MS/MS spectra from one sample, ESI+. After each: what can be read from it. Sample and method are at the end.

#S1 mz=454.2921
strong (>30%): 313.274 [C19H37O3+]
medium (5-30%): 123.043 155.012 [C3H8O5P+] 209.078 282.280 [C18H36NO+] 314.277
weak (<5%): 95.087 98.986 109.101 119.087 123.083 239.239 [C16H31O+] 267.121 279.287
Annotation?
Lipid: LPE 16:0 (C21H44NO7P, [M+H]+). Eluted at 7.0 min.

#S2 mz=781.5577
strong (>30%): 355.263 [C24H35O2+] 391.284 [C24H39O4+]
medium (5-30%): 337.252 [C24H33O+] 356.266 373.273 [C24H37O3+] 392.286
weak (<5%): 159.118 207.138 247.171 338.256 357.273 374.278 389.267 393.289
Annotation?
The ion is C48H77O8+. Estimated probability 0.99. Eluted at 6.0 min.

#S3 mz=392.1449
strong (>30%): 133.065 135.061 355.262
medium (5-30%): 105.071 107.050 115.055 147.117 159.117 [C12H15+] 161.060 [C10H9O2+] 161.133 201.070 337.253 356.266 364.150 [C23H20F2NO+ (loss of CO)]
Which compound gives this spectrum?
The ion is C24H20F2NO2+. Estimated probability 1.00. Eluted at 6.0 min.

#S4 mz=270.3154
strong (>30%): 186.222 [C12H28N+ (loss of C6H12)] 270.316 [C18H40N+ (precursor)]
weak (<5%): 95.087 102.129 [C6H16N+] 107.086 109.066 109.103 111.044 119.088 121.102 123.083 184.205 [C12H26N+ (loss of C6H14)] 185.209 187.227
Identity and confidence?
The ion is C18H40N+. Estimated probability 1.00. Eluted at 6.7 min.

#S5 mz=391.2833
strong (>30%): 145.102 [C11H13+] 147.117 [C11H15+] 159.117 [C12H15+] 161.133 [C12H17+] 199.148 [C15H19+] 213.164 [C16H21+] 309.258 [C23H33+ (loss of CH6O4)] 325.252 355.263 [C24H35O2+ (loss of 2 H2O)]
medium (5-30%): 133.102 [C10H13+] 149.133 [C11H17+] 201.164 [C15H21+] 215.179 [C16H23+] 337.252 [C24H33O+ (loss of 3 H2O)]
Annotation?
C24H38O4, [M+H]+: 12-Ketolithocholic acid or an isomer (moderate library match). CC(CCC(=O)O)C1CCC2C3CCC4CC(O)CCC4(C)C3CC(=O)C12C. Eluted at 6.2 min.

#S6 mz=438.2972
strong (>30%): 266.284 [C18H36N+]
medium (5-30%): 267.288 284.296 [C18H38NO+] 285.299 364.262 [C18H39NO4P+ (loss of C3H6O2)]
weak (<5%): 84.083 98.985 [H4O4P+] 123.043 155.011 [C3H8O5P+] 420.289 [C21H43NO5P+ (loss of H2O)] 438.298 [C21H45NO6P+ (precursor)]
Best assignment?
C21H44NO6P, [M+H]+: LPE O-16:1 or an isomer (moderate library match). The chain is known only by its carbons and double bonds. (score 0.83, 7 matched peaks). Eluted at 7.1 min.

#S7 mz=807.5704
strong (>30%): 413.266 [C24H38NaO4+] 415.281 [C24H40NaO4+]
medium (5-30%): 357.278 414.269 416.284 433.291
weak (<5%): 358.281 415.194 417.289
Annotation?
The ion is C48H80NaO8+. Estimated probability 1.00. Eluted at 6.5 min.

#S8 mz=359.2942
strong (>30%): 95.086 [C7H11+] 107.086 [C8H11+] 109.102 [C8H13+] 121.102 [C9H13+] 135.117 [C10H15+] 149.133 [C11H17+] 163.148 [C12H19+] 359.293 [C24H39O2+ (precursor)]
medium (5-30%): 81.071 [C6H9+] 93.071 [C7H9+] 133.102 [C10H13+] 147.117 [C11H15+] 161.133 [C12H17+] 195.138 [C12H19O2+]
What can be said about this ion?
The ion is C24H39O2+. Estimated probability 1.00. Eluted at 7.4 min.

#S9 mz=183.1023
strong (>30%): 123.081
medium (5-30%): 91.056 93.071 [C7H9+ (loss of C3H6O3)] 105.071 [C8H9+ (loss of C2H6O3)] 107.051 [C7H7O+ (loss of C3H8O2)] 119.088 124.086 125.063
weak (<5%): 95.050 [C6H7O+ (loss of C4H8O2)] 95.086 [C7H11+ (loss of C3H4O3)] 121.103 [C9H13+ (loss of CH2O3)]
Best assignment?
The ion is C10H15O3+. Estimated probability 0.99. Eluted at 10.3 min.

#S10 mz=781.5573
strong (>30%): 355.263 [C24H35O2+] 357.278 [C24H37O2+] 373.273 [C24H37O3+]
medium (5-30%): 337.252 [C24H33O+] 338.256 339.267 [C24H35O+] 356.267 358.281 374.277 375.284 391.283 [C24H39O4+] 392.287
weak (<5%): 247.170 319.242
Which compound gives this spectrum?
The ion is C48H77O8+. Estimated probability 0.98. Eluted at 6.1 min.

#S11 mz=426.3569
strong (>30%): 85.029 [C4H5O2+] 426.357 [C25H48NO4+ (precursor)]
medium (5-30%): 109.100 [C8H13+] 121.101 [C9H13+] 123.042 123.081 123.116 [C9H15+] 144.103 [C7H14NO2+] 165.092 [C10H13O2+] 209.081 223.096 237.109 295.149 367.290
What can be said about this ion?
CAR 18:1, C25H47NO4, [M+H]+; acylcarnitine by its class-specific fragments. Eluted at 7.7 min.

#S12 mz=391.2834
strong (>30%): 107.086 [C8H11+] 133.065 [C9H9O+] 133.102 [C10H13+] 145.102 [C11H13+] 147.117 [C11H15+] 159.117 [C12H15+] 161.133 [C12H17+] 173.133 [C13H17+] 199.148 [C15H19+] 213.165 [C16H21+] 337.252 [C24H33O+ (loss of 3 H2O)] 355.263 [C24H35O2+ (loss of 2 H2O)]
medium (5-30%): 105.071 [C8H9+] 135.118 [C10H15+]
Which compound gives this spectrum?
The ion is C24H39O4+. Estimated probability 1.00. Eluted at 6.0 min.

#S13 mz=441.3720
strong (>30%): 95.086 [C7H11+] 107.086 [C8H11+] 109.101 [C8H13+] 121.102 [C9H13+] 133.102 [C10H13+] 135.117 [C10H15+] 147.117 [C11H15+] 149.134 [C11H17+] 161.133 [C12H17+] 163.149 [C12H19+] 175.149 [C13H19+] 203.180 [C15H23+] 215.179 [C16H23+] 229.196 [C17H25+]
What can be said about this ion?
Putatively Soyaspongenol C (C30H48O2, [M+H]+): CC1(C)C=CC2(C)CCC3(C)C(=CCC4C5(C)CCC(O)C(C)(CO)C5CCC43C)C2C1 Stereochemistry is not determined. Eluted at 7.8 min.

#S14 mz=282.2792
strong (>30%): 252.268 [C17H34N+ (loss of CH2O)] 264.269 [C18H34N+ (loss of H2O)] 282.280 [C18H36NO+ (precursor)]
medium (5-30%): 79.055 [C6H7+] 82.068 83.086 [C6H11+] 93.069 [C7H9+] 95.085 [C7H11+] 96.084 97.066 [C6H9O+] 109.101 [C8H13+] 123.082 135.116 [C10H15+] 265.271
Identity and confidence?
The ion is C18H36NO+. Estimated probability 1.00. Eluted at 6.7 min.

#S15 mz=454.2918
strong (>30%): 313.274 [C19H37O3+]
medium (5-30%): 282.280 [C18H36NO+] 314.277
weak (<5%): 85.102 95.087 98.985 109.102 155.010 [C3H8O5P+] 173.021 239.237 283.284 315.280
Best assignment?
LPE 16:0, C21H44NO7P, [M+H]+; lysophosphatidylethanolamine by its class-specific fragments. Eluted at 6.9 min.

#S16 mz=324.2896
strong (>30%): 67.056 [C5H7+] 81.071 [C6H9+] 93.071 [C7H9+] 95.086 [C7H11+] 107.086 [C8H11+] 109.102 [C8H13+] 133.102 [C10H13+] 306.279 [C20H36NO+ (loss of H2O)]
medium (5-30%): 79.055 [C6H7+] 91.055 [C7H7+] 121.102 [C9H13+] 123.118 [C9H15+] 135.117 [C10H15+] 307.266 [C20H35O2+ (loss of NH3)]
What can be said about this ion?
The ion is C20H38NO2+. Estimated probability 1.00. Eluted at 7.6 min.

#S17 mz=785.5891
strong (>30%): 357.278 [C24H37O2+]
medium (5-30%): 339.268 [C24H35O+] 355.263 [C24H35O2+] 358.282 373.273 [C24H37O3+]
weak (<5%): 195.139 215.180 243.211 321.257 337.252 [C24H33O+] 340.271 356.267 359.285 375.288
What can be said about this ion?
The ion is C48H81O8+. Estimated probability 1.00. Eluted at 6.5 min.
Candidates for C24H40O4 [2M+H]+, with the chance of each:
  Deoxycholic acid, CC(CCC(=O)O)C1CCC2C3CCC4CC(O)CCC4(C)C3CC(O)C12C 30%
  ChenoDeoxyCholic acid, CC(CCC(=O)O)C1CCC2C3C(O)CC4CC(O)CCC4(C)C3CCC12C 13%
  Hyodeoxycholic acid, CC(CCC(=O)O)C1CCC2C3CC(O)C4CC(O)CCC4(C)C3CCC12C 5%
  CC(CCC(=O)O)C1CCC2C3CCC4CC(O)CCC4(C)C3C(O)CC12C 4%
  1beta,3alpha-Dihydroxy-5beta-cholan-24-oic Acid, CC(CCC(=O)O)C1CCC2C3CCC4CC(O)CC(O)C4(C)C3CCC12C 3%
  none of these 45%

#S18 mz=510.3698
strong (>30%): 142.027 [C2H9NO4P+] 147.117 [C11H15+] 161.133 [C12H17+] 369.351 [C27H45+] 370.354
medium (5-30%): 95.086 [C7H11+] 109.101 [C8H13+] 123.118 [C9H15+] 133.102 [C10H13+] 135.117 [C10H15+] 149.133 [C11H17+] 175.149 [C13H19+] 215.180 [C16H23+] 243.211 [C18H27+]
What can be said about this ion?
[M+H]+ of C29H52NO4P; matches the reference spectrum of CC(C)CCCC(C)C1CCC2C3CC=C4CC(OP(=O)(O)OCCN)CCC4(C)C3CCC12C. Eluted at 8.3 min.

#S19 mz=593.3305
strong (>30%): 180.102 [C10H14NO2+] 301.155 [C17H21N2O3+]
medium (5-30%): 181.105 299.138 302.157
weak (<5%): 97.065 123.080 197.080 300.144 303.160 305.182 466.232
Identity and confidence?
The ion is C33H45N4O6+. Likely class: Tetrapyrroles and derivatives. Estimated probability 1.00. Eluted at 7.1 min.

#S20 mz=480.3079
strong (>30%): 339.291 [C21H39O3+]
medium (5-30%): 95.088 121.101 [C9H13+] 123.042 123.081 137.058 149.133 [C11H17+] 165.092 [C10H13O2+] 181.083 193.083 223.096 [C12H15O4+] 237.108 308.294 [C20H38NO+] 340.291
Identity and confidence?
[M+H]+ of LPE 18:1, C23H46NO7P (rule-based lipid annotation). Eluted at 7.1 min.

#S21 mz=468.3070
strong (>30%): 327.289 [C20H39O3+]
medium (5-30%): 97.066 [C6H9O+] 107.086 [C8H11+] 109.064 [C7H9O+] 123.042 153.056 [C8H9O3+] 193.082 209.078 223.093 293.307 295.151 296.294 [C19H38NO+] 328.295 329.291
Best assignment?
lysophosphatidylethanolamine; LPE 17:0; C22H46NO7P; [M+H]+. Eluted at 7.2 min.

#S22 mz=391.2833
strong (>30%): 145.102 [C11H13+] 309.257 [C23H33+ (loss of CH6O4)] 355.262 [C24H35O2+ (loss of 2 H2O)]
medium (5-30%): 147.117 [C11H15+] 149.133 [C11H17+] 159.117 [C12H15+] 161.133 [C12H17+] 199.148 [C15H19+] 201.164 [C15H21+] 213.164 [C16H21+] 215.180 [C16H23+] 227.180 [C17H23+] 310.261 337.252 [C24H33O+ (loss of 3 H2O)]
Annotation?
Putatively 12-Ketolithocholic acid (C24H38O4, [M+H]+): C(C)(CCC(=O)O)C1CCC2C3CCC4CC(O)CCC4(C)C3CC(=O)C12C. Eluted at 6.2 min.

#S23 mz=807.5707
strong (>30%): 415.281 [C24H40NaO4+]
medium (5-30%): 357.279 416.285 433.292
weak (<5%): 358.281 413.266 417.288 434.294 608.416 608.919
What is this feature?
The ion is C48H80NaO8+. Likely class: Steroids and steroid derivatives. Estimated probability 1.00. Eluted at 6.5 min.

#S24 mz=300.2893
strong (>30%): 93.070 [C7H9+] 95.086 [C7H11+] 264.268 [C18H34N+ (loss of 2 H2O)] 282.278 [C18H36NO+ (loss of H2O)]
medium (5-30%): 79.055 [C6H7+] 81.072 99.045 [C5H7O2+] 107.088 109.066 [C7H9O+] 109.101 [C8H13+] 121.102 [C9H13+] 123.081 145.101 284.293
What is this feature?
The ion is C18H38NO2+. Estimated probability 1.00. Eluted at 6.5 min.

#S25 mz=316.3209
strong (>30%): 268.299 [C18H38N+ (loss of CH4O2)] 280.299 [C19H38N+ (loss of 2 H2O)] 298.309 [C19H40NO+ (loss of H2O)]
medium (5-30%): 81.070 [C6H9+] 95.086 [C7H11+] 97.069 109.065 109.101 [C8H13+] 111.082 [C7H11O+] 123.082 139.078 254.288 [C17H36N+ (loss of C2H6O2)] 269.303 299.312
Which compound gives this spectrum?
C19H42NO2+; most likely C19H41NO2 as [M+H]+. No structure assigned. Estimated probability 0.97. Eluted at 7.1 min.

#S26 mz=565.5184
strong (>30%): 121.102 [C9H13+] 123.043 123.081 135.117 [C10H15+] 149.133 [C11H17+] 177.166 [C13H21+] 193.086 247.244 [C18H31+] 265.254 [C18H33O+]
medium (5-30%): 97.102 [C7H13+] 125.097 [C8H13O+] 153.129 [C10H17O+] 209.079 267.122
What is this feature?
The ion is C36H69O4+. Estimated probability 0.96. Eluted at 9.0 min.

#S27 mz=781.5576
strong (>30%): 355.263 [C24H35O2+] 373.273 [C24H37O3+] 391.284 [C24H39O4+]
medium (5-30%): 337.253 [C24H33O+] 338.256 356.266 374.277 392.287
weak (<5%): 319.242 357.272 375.279
What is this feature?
The ion is C48H77O8+. Estimated probability 1.00. Eluted at 6.1 min.

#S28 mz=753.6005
strong (>30%): 359.294 [C24H39O2+]
medium (5-30%): 135.118 [C10H15+] 149.133 [C11H17+] 163.148 [C12H19+] 177.164 [C13H21+] 195.138 [C12H19O2+] 209.154 [C13H21O2+] 235.169 [C15H23O2+] 249.185 [C16H25O2+] 263.200 [C17H27O2+] 323.273 [C24H35+] 341.284 [C24H37O+] 360.297
weak (<5%): 223.169 [C14H23O2+]
Annotation?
The ion is C48H81O6+. Likely class: Steroids and steroid derivatives. Estimated probability 1.00. Eluted at 7.4 min.

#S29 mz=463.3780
strong (>30%): 109.102 [C8H13+] 123.082 139.076 [C8H11O2+]
medium (5-30%): 121.101 [C9H13+] 123.041 123.118 [C9H15+] 127.076 [C7H11O2+] 137.098 [C9H13O+] 177.093 [C11H13O2+] 255.120 347.331 [C24H43O+] 417.372 [C28H49O2+ (loss of CH2O2)] 445.368 [C29H49O3+ (loss of H2O)] 463.382 [C29H51O4+ (precursor)]
What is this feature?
Tentative composition C29H51O4+. Estimated probability 0.88. Eluted at 9.8 min.

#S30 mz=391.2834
strong (>30%): 145.102 [C11H13+] 309.257 [C23H33+ (loss of CH6O4)] 337.252 [C24H33O+ (loss of 3 H2O)] 355.262 [C24H35O2+ (loss of 2 H2O)]
medium (5-30%): 147.117 [C11H15+] 149.133 [C11H17+] 159.117 [C12H15+] 161.133 [C12H17+] 199.148 [C15H19+] 201.164 [C15H21+] 213.163 [C16H21+] 215.180 [C16H23+] 310.261 356.266
Which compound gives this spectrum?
12-Ketolithocholic acid, C24H38O4, [M+H]+, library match (level 2). SMILES CC(CCC(=O)O)C1CCC2C3CCC4CC(O)CCC4(C)C3CC(=O)C12C. Eluted at 6.1 min.

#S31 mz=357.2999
strong (>30%): 81.071 [C6H9+] 83.086 [C6H11+] 93.070 [C7H9+] 95.086 [C7H11+] 97.066 [C6H9O+] 107.087 [C8H11+] 109.102 [C8H13+] 121.103 [C9H13+] 135.117 [C10H15+] 149.133 [C11H17+] 247.242 [C18H31+] 265.253 [C18H33O+ (loss of C3H8O3)] 339.288 [C21H39O3+ (loss of H2O)]
medium (5-30%): 97.102 [C7H13+]
What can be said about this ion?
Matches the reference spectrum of MG 18:1: C21H40O4, ion [M+H]+. Eluted at 8.5 min.

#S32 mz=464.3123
strong (>30%): 292.299 [C20H38N+]
medium (5-30%): 109.102 [C8H13+] 123.080 155.008 293.302 310.310 [C20H40NO+] 446.306 [C23H45NO5P+ (loss of H2O)] 464.311 [C23H47NO6P+ (precursor)]
weak (<5%): 97.066 [C6H9O+] 123.044 165.092 [C10H13O2+] 169.086 311.315 327.286
Annotation?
C23H47NO6P+; most likely C23H46NO6P as [M+H]+. No structure assigned. Likely class: Glycerophospholipids. Estimated probability 0.95. Eluted at 7.3 min.
Candidates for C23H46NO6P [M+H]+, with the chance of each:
  CCCCCC=CCC=CCCCCCCCCNCCOP(=O)(O)OCC(O)CO (in silico) 14%
  none of these 86%

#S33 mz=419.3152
strong (>30%): 145.101 [C11H13+] 147.118 [C11H15+] 159.117 [C12H15+] 161.133 [C12H17+] 199.147 [C15H19+] 213.165 [C16H21+] 319.242 [C24H31+] 337.251 [C24H33O+ (loss of C2H10O3)] 355.262 [C24H35O2+ (loss of C2H8O2)] 383.294 [C26H39O2+ (loss of 2 H2O)]
medium (5-30%): 133.101 [C10H13+] 135.118 [C10H15+] 189.128 227.180 [C17H23+]
Which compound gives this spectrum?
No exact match. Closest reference: 3a,7k-chenodeoxy-cholic-acid, CC(CCC(=O)O)C1CCC2C3C(=O)CC4CC(O)CCC4(C)C3CCC12C ([M+H]+ 391.2843), shifted by +28.0313 (+C2H4). (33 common, 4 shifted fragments) Likely C26H42O4, observed as [M+H]+. The formula is firmer than the structure. Eluted at 7.3 min.

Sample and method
Source given for the study: Homo sapiens
Acquired on: maXis
Study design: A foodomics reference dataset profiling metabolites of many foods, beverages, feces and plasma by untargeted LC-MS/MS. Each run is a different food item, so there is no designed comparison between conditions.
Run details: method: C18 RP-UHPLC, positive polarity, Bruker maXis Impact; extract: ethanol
Project: CIAO C18-LC-MS/MS Positive Polarity
MassIVE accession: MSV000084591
